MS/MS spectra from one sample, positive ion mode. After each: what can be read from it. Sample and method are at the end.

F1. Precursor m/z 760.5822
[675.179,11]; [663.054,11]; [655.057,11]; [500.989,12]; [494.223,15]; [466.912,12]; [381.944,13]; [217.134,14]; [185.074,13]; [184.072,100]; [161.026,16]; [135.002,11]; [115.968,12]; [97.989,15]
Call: [M+H]+ of PC 34:1, C42H82NO8P (rule-based lipid annotation). Retention 6.0 min.

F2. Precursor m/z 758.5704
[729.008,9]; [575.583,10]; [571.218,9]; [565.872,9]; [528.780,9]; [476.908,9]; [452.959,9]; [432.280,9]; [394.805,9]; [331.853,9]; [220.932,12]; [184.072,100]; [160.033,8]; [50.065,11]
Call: Lipid: PC 34:2 (C42H80NO8P, [M+H]+). Retention 6.0 min.

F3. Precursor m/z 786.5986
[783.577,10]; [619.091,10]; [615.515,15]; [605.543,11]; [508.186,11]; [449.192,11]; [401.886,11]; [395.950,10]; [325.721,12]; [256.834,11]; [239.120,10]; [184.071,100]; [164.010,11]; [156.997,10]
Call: [M+H]+ of PC 36:2, C44H84NO8P (rule-based lipid annotation). Retention 6.1 min.
Fragment ions: 164.010 C4H7NO4P+

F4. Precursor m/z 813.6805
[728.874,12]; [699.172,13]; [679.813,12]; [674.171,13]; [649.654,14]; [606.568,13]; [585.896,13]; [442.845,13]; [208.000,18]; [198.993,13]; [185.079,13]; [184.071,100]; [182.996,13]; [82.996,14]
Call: Level 3: SM 42:2;O2 | C47H93N2O6P | [M+H]+. Retention 6.5 min.
Fragment ions: 182.996 C6H4N2O3P+; 208.000 C5H7NO6P+

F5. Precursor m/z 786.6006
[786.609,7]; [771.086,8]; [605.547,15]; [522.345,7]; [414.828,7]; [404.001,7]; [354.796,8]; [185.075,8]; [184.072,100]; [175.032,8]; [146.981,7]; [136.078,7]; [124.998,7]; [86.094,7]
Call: Ion formula C44H85NO8P+; adduct and structure open. Likely class: Glycerophospholipids. (p = 0.97). Retention 6.7 min.
Fragment ions: 124.998 C2H6O4P+; 605.547 C39H73O4+ (loss of C5H12NO4P)

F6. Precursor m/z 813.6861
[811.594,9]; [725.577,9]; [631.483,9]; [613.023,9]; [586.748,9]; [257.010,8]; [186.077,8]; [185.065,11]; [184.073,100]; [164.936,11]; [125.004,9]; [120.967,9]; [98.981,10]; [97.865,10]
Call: SM 42:2;O2, C47H93N2O6P, [M+H]+; sphingomyelin by its class-specific fragments. Retention 7.0 min.
Fragment ions: 120.967 C2H2O4P+; 631.483 C34H68N2O6P+ (loss of C13H26); 725.577 C43H82O6P+ (loss of C4H12N2)

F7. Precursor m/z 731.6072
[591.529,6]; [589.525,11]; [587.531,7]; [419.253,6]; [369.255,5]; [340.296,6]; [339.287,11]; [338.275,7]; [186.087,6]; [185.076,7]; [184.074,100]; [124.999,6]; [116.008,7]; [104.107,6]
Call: sphingomyelin; SM 36:1;O2; C41H83N2O6P; [M+H]+. Retention 7.9 min.
Fragment ions: 104.107 C5H14NO+; 124.999 C2H6O4P+; 339.287 C21H39O3+; 419.253 C21H40O6P+

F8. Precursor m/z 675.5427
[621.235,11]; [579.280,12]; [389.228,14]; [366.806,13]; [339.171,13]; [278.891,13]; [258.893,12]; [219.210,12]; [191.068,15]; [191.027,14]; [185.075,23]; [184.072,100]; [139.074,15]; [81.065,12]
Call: Fragments are those of a sphingomyelin. Mass fits SM 32:1;O2, C37H75N2O6P, as [M+H]+. Retention 7.9 min.
Fragment ions: 139.074 C8H11O2+; 191.068 C11H11O3+; 219.210 C16H27+

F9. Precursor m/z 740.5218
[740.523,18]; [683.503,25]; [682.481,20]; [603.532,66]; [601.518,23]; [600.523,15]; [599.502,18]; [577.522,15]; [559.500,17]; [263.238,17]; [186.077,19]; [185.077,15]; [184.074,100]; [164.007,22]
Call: Best ion formula, uncertain: C41H75NO8P+. (p = 0.74). Retention 9.4 min.
Fragment ions: 263.238 C18H31O+; 599.502 C39H67O4+ (loss of C2H8NO4P); 601.518 C39H69O4+ (loss of C2H6NO4P); 603.532 C39H71O4+ (loss of C2H4NO4P); 682.481 C38H69NO7P+ (loss of C3H6O); 683.503 C39H72O7P+ (loss of C2H3NO); 740.523 C41H75NO8P+ precursor

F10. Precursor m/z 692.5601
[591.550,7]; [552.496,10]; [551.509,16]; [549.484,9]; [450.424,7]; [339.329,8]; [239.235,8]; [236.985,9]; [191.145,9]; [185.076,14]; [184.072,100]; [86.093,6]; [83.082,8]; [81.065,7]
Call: Lipid: PC O-30:0 (C38H78NO7P, [M+H]+). Retention 9.6 min.
Fragment ions: 239.235 C16H31O+; 549.484 C35H65O4+ (loss of C3H14NO3P); 552.496 C34H66NO4+ (loss of C4H13O3P); 591.550 C35H76O4P+ (loss of C3H3NO3)

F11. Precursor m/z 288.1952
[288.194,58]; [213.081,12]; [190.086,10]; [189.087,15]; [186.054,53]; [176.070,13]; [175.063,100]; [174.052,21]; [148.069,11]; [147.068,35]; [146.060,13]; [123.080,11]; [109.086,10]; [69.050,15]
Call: Ion formula C18H26NO2+; adduct and structure open. Likely class: Quinolines and derivatives. (p = 0.96). Retention 10.0 min.
Fragment ions: 123.080 C8H11O+ (loss of C10H15NO); 146.060 C9H8NO+ (loss of C9H18O); 176.070 C10H10NO2+ (loss of C8H16); 190.086 C11H12NO2+ (loss of C7H14); 288.194 C18H26NO2+ precursor

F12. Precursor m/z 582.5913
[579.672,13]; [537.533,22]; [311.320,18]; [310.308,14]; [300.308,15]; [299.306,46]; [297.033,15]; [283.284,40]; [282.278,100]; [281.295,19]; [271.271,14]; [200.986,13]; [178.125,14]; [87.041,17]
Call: Ion formula C36H76N3O2+; adduct and structure open. This ion alone may not settle the call. (p = 0.92). Retention 10.6 min.
Fragment ions: 271.271 C16H35N2O+; 281.295 C18H37N2+; 282.278 C18H36NO+; 299.306 C18H39N2O+; 310.308 C20H40NO+; 537.533 C34H69N2O2+ (loss of C2H7N)

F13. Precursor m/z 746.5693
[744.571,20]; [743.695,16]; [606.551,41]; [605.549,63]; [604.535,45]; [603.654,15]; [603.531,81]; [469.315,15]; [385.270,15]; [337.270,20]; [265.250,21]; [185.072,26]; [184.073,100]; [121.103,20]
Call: Ion formula C41H81NO8P+; adduct and structure open. Likely class: Glycerophospholipids. (p = 0.95). Retention 10.7 min.
Fragment ions: 265.250 C18H33O+; 337.270 C21H37O3+; 603.531 C39H71O4+ (loss of C2H10NO4P); 605.549 C39H73O4+ (loss of C2H8NO4P)

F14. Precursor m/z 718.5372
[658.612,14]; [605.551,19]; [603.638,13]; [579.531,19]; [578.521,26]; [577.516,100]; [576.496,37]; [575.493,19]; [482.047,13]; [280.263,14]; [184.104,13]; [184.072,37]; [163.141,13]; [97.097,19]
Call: Ion formula C39H77NO8P+; adduct and structure open. Likely class: Glycerophospholipids. (p = 0.95). Retention 10.9 min.
Fragment ions: 280.263 C18H34NO+; 576.496 C36H66NO4+ (loss of C3H11O4P); 577.516 C37H69O4+ (loss of C2H8NO4P); 579.531 C37H71O4+ (loss of C2H6NO4P)

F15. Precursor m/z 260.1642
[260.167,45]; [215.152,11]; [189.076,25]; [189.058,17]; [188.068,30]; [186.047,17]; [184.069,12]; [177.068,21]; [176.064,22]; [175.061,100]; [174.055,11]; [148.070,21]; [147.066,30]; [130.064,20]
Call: Ion C16H22NO2+, likely [M+H]+ of C16H21NO2; structure open. Likely class: Quinolines and derivatives. (p = 0.94). Retention 11.3 min.
Fragment ions: 130.064 C9H8N+ (loss of C7H14O2); 174.055 C10H8NO2+ (loss of C6H14)
Chance of each structure for C16H21NO2 [M+H]+: 2-heptyl-3-hydroxy-4(1H)-Quinolone, CCCCCCCc1nc2ccccc2c(O)c1O: 0.40; none of these: 0.60

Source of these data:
MS platform: maXis
Study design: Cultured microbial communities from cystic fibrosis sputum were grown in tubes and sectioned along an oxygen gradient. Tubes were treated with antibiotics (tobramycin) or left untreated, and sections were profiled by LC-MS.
Run type: blank
Project: 3D WinCF Tubes
